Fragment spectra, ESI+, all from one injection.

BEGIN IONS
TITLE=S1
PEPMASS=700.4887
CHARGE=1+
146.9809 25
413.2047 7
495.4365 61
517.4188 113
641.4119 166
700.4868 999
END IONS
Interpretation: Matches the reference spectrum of PC 28:0: C36H72NO8P, ion [M+Na]+. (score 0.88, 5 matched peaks). Elutes at 307 s.
Peak formulas, by exact mass: 700.4868 precursor | 641.4119 C33H63NaO8P+ loss of C3H9N | 495.4365 C29H60NaO4+ | 413.2047 C19H35NaO6P+ | 146.9809 C2H5NaO4P+

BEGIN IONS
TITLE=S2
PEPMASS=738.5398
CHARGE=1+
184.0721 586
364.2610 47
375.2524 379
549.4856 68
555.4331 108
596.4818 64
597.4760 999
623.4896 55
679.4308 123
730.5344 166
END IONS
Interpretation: Lipid: PC O-34:5 (C42H76NO7P, [M+H]+). Sum composition; the individual chains are not resolved. Elutes at 330 s.
Peak formulas, by exact mass: 596.4818 C35H67NO4P+ loss of C7H10O3 | 549.4856 C35H65O4+ loss of C7H12NO3P | 375.2524 C23H35O4+ | 184.0721 C5H15NO4P+

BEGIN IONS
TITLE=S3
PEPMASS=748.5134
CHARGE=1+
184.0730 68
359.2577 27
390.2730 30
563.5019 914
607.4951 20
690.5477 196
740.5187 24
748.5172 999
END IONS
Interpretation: phosphatidylserine; PS 33:1; C39H74NO10P; [M+H]+. Only the total of carbons and double bonds is known. Elutes at 340 s.
Peak formulas, by exact mass: 748.5172 precursor | 563.5019 C36H67O4+ loss of C3H8NO6P

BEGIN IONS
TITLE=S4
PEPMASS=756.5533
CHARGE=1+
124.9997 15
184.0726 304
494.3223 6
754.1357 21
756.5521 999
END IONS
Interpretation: Fragments are those of a phosphatidylcholine. Mass fits PC 34:3, C42H78NO8P, as [M+H]+. Sum composition; the individual chains are not resolved. Elutes at 341 s.
Peak formulas, by exact mass: 756.5521 precursor | 184.0726 C5H15NO4P+ | 124.9997 C2H6O4P+

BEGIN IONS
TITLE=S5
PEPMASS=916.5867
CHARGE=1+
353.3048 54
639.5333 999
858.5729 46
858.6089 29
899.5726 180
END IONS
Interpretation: Lipid: PI 39:5 (C48H83O13P, [M+NH4]+). Elutes at 344 s.
Peak formulas, by exact mass: 353.3048 C22H41O3+

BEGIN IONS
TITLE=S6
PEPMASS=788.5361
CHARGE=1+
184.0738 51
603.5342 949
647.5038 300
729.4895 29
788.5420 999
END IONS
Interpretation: C42H79NO10P+; most likely C42H78NO10P as [M+H]+. No structure assigned. (p = 0.98). Elutes at 356 s.
Peak formulas, by exact mass: 788.5420 precursor | 603.5342 C39H71O4+ loss of C3H8NO6P | 184.0738 C5H15NO4P+

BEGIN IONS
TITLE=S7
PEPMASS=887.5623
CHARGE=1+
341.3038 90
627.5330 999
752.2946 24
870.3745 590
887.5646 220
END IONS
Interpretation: C47H84O13P+; most likely C47H83O13P as [M+H]+. No structure assigned. Class: Glycerophospholipids. (p = 0.94). Elutes at 359 s.
Peak formulas, by exact mass: 887.5646 precursor | 627.5330 C41H71O4+ | 341.3038 C21H41O3+

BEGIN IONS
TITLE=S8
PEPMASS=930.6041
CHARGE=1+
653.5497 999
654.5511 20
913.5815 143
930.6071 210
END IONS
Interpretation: C49H89NO13P+; most likely C49H85O13P as [M+NH4]+. No structure assigned. Class: Glycerophospholipids. (p = 1.00). Elutes at 364 s.
Peak formulas, by exact mass: 930.6071 precursor | 913.5815 C49H86O13P+ loss of NH3

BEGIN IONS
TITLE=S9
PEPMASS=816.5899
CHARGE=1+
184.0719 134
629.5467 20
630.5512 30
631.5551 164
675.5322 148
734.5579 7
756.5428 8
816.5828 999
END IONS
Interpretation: [M+H]+ of PC O-40:8, C48H82NO7P (rule-based lipid annotation). Elutes at 386 s.
Peak formulas, by exact mass: 816.5828 precursor | 629.5467 C41H73O4+ loss of C7H10NO3P | 184.0719 C5H15NO4P+

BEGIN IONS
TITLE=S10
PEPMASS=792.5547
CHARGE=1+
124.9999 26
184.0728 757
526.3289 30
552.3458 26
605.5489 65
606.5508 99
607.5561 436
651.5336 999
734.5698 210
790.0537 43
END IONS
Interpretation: Ion formula probably C45H79NO8P+. This ion alone may not settle the call. (p = 0.57). Elutes at 391 s.
Peak formulas, by exact mass: 651.5336 C43H71O4+ loss of C2H8NO4P | 605.5489 C39H73O4+ loss of C6H6NO4P | 184.0728 C5H15NO4P+

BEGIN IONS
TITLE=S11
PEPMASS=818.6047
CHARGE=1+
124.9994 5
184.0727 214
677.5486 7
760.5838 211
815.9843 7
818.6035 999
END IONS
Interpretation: Level 3: PC O-40:7 | C48H84NO7P | [M+H]+. Elutes at 392 s.
Peak formulas, by exact mass: 818.6035 precursor | 184.0727 C5H15NO4P+

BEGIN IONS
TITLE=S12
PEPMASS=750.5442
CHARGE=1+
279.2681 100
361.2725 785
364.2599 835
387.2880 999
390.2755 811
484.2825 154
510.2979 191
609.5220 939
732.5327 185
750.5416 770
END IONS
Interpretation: C43H77NO7P+; most likely C43H76NO7P as [M+H]+. No structure assigned. Class: Glycerophospholipids. (p = 0.97). Elutes at 400 s.
Peak formulas, by exact mass: 750.5416 precursor | 732.5327 C43H75NO6P+ loss of H2O | 609.5220 C41H69O3+ loss of C2H8NO4P | 510.2979 C27H45NO6P+ | 484.2825 C25H43NO6P+ | 390.2755 C20H41NO4P+ | 387.2880 C25H39O3+ | 364.2599 C18H39NO4P+ | 361.2725 C23H37O3+ | 279.2681 C19H35O+

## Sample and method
Sample origin: Mus musculus
Study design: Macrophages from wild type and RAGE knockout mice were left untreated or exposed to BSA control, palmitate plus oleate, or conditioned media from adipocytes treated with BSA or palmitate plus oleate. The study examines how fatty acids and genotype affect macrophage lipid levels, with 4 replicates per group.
Sample metadata: genotype: RAGE knockout; material: macrophages; method: QTOF positive mode
Dataset: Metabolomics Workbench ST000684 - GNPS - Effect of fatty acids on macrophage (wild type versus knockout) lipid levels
Tags: Metabolomics Workbench, ST000684, MS analysis
